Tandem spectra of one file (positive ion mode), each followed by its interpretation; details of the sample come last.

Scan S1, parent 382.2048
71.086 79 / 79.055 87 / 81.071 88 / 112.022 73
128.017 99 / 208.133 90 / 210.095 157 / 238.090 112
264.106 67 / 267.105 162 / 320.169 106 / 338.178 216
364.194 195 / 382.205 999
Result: Best ion formula, uncertain: C20H32NO4S+. Estimated probability 0.89. CE 27.5.
Fragment ions: 71.086: C5H11+ | 79.055: C6H7+ | 81.071: C6H9+ | 112.022: C5H6NS+ | 128.017: C5H6NOS+ | 208.133: C12H18NO2+ | 210.095: C11H16NOS+ | 238.090: C12H16NO2S+ | 264.106: C14H18NO2S+ | 267.105: C14H19O3S+ | 320.169: C18H26NO2S+ (loss of C2H6O2) | 338.178: C18H28NO3S+ (loss of C2H4O) | 364.194: C20H30NO3S+ (loss of H2O) | 382.205: precursor

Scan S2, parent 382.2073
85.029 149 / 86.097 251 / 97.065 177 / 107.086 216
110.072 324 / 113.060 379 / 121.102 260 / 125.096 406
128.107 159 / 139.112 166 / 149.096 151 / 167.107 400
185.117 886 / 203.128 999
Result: Composition C16H32NO9+; not identified further. Estimated probability 1.00. CE 27.5.
Fragment ions: 85.029: C4H5O2+ | 97.065: C6H9O+ | 107.086: C8H11+ | 113.060: C6H9O2+ | 121.102: C9H13+ | 125.096: C8H13O+ | 139.112: C9H15O+ | 149.096: C10H13O+ | 167.107: C10H15O2+ | 185.117: C10H17O3+ | 203.128: C10H19O4+

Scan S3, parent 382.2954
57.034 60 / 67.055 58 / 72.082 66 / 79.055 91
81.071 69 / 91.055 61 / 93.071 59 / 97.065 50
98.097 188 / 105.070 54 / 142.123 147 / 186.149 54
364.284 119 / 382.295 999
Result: Composition C22H40NO4+; not identified further. Estimated probability 1.00. CE 27.5.
Fragment ions: 57.034: C3H5O+ | 67.055: C5H7+ | 72.082: C4H10N+ | 79.055: C6H7+ | 81.071: C6H9+ | 91.055: C7H7+ | 93.071: C7H9+ | 97.065: C6H9O+ | 98.097: C6H12N+ | 105.070: C8H9+ | 142.123: C8H16NO+ | 186.149: C10H20NO2+ | 364.284: C22H38NO3+ (loss of H2O) | 382.295: precursor

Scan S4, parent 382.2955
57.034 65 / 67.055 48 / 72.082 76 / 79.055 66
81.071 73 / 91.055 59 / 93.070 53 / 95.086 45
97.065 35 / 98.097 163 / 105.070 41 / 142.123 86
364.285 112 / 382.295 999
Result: Composition C22H40NO4+; not identified further. Estimated probability 1.00. CE 27.5.
Fragment ions: 57.034: C3H5O+ | 67.055: C5H7+ | 72.082: C4H10N+ | 79.055: C6H7+ | 81.071: C6H9+ | 91.055: C7H7+ | 93.070: C7H9+ | 95.086: C7H11+ | 97.065: C6H9O+ | 98.097: C6H12N+ | 105.070: C8H9+ | 142.123: C8H16NO+ | 364.285: C22H38NO3+ (loss of H2O) | 382.295: precursor

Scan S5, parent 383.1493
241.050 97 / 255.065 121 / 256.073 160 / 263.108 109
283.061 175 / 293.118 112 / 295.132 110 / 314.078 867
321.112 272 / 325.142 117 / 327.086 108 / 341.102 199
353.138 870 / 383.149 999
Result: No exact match. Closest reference: Gomisin O, COc1cc2c(c(OC)c1OC)-c1c(cc3c(c1OC)OCO3)CC(C)C(C)C2O ([M+H-H2O]+ 399.1802), shifted by -16.0313 (-CH4). That gives C22H23O6+. The link is tentative. CE 27.5.
Fragment ions: 241.050: C14H9O4+ | 255.065: C15H11O4+ | 256.073: C15H12O4+• | 263.108: C18H15O2+ | 283.061: C16H11O5+ | 293.118: C19H17O3+ (loss of C3H6O3) | 295.132: C19H19O3+ (loss of C3H4O3) | 314.078: C17H14O6+• | 321.112: C20H17O4+ (loss of C2H6O2) | 327.086: C18H15O6+ (loss of C4H8) | 341.102: C19H17O6+ (loss of C3H6) | 353.138: C21H21O5+ (loss of CH2O) | 383.149: precursor

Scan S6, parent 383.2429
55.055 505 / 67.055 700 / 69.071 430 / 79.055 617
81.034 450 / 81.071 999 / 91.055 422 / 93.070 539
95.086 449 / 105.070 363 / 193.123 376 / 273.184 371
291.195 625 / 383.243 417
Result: Composition C21H35O6+; not identified further. Estimated probability 1.00. CE 27.5.
Fragment ions: 55.055: C4H7+ | 67.055: C5H7+ | 69.071: C5H9+ | 79.055: C6H7+ | 81.034: C5H5O+ | 81.071: C6H9+ | 91.055: C7H7+ | 93.070: C7H9+ | 95.086: C7H11+ | 105.070: C8H9+ | 193.123: C12H17O2+ | 273.184: C18H25O2+ | 291.195: C18H27O3+ (loss of C3H8O3) | 383.243: precursor

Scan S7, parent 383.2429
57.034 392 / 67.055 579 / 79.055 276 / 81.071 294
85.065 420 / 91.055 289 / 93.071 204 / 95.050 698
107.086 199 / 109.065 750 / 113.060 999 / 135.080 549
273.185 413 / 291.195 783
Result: Composition C21H35O6+; not identified further. Estimated probability 0.99. CE 27.5.
Fragment ions: 57.034: C3H5O+ | 67.055: C5H7+ | 79.055: C6H7+ | 81.071: C6H9+ | 85.065: C5H9O+ | 91.055: C7H7+ | 93.071: C7H9+ | 95.050: C6H7O+ | 107.086: C8H11+ | 109.065: C7H9O+ | 113.060: C6H9O2+ | 135.080: C9H11O+ | 273.185: C18H25O2+ | 291.195: C18H27O3+ (loss of C3H8O3)

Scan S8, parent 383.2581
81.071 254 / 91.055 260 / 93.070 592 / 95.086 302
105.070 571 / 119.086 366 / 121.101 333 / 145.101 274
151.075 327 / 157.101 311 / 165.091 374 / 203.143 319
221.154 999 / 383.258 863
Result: Ion C25H35O3+, likely [M+H]+ of C25H34O3; structure open. Likely class: Prenol lipids. Estimated probability 0.74. CE 27.5.
Fragment ions: 81.071: C6H9+ | 91.055: C7H7+ | 93.070: C7H9+ | 95.086: C7H11+ | 105.070: C8H9+ | 119.086: C9H11+ | 121.101: C9H13+ | 145.101: C11H13+ | 151.075: C9H11O2+ | 157.101: C12H13+ | 165.091: C10H13O2+ | 203.143: C14H19O+ | 221.154: C14H21O2+ | 383.258: precursor
Chance of each structure for C25H34O3 [M+H]+: 5,6-epoxy-3-hydroxy-5,6-dihydro-12'-apo-beta-caroten-12'-al, CC(C=O)=CC=CC=C(C)C=CC=C(C)C=CC12OC1(C)CC(O)CC2(C)C: 0.25 | CC(C=O)=CC=CC=C(C)C=CC=C(C)C=C=C1C(C)(C)CC(O)CC1(C)O: 0.04 | CC(C=CC=C(C)C=CC1=C(C)C(=O)C(O)CC1(C)C)=CC=CC=C(C)CO (in silico): 0.03 | other: 0.68

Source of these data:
Study organism: Pinellia ternata
Mass spectrometer: Q Exactive
Project: Reference metabolome of Pinellia ternata, several tissues, redundant spectra removed
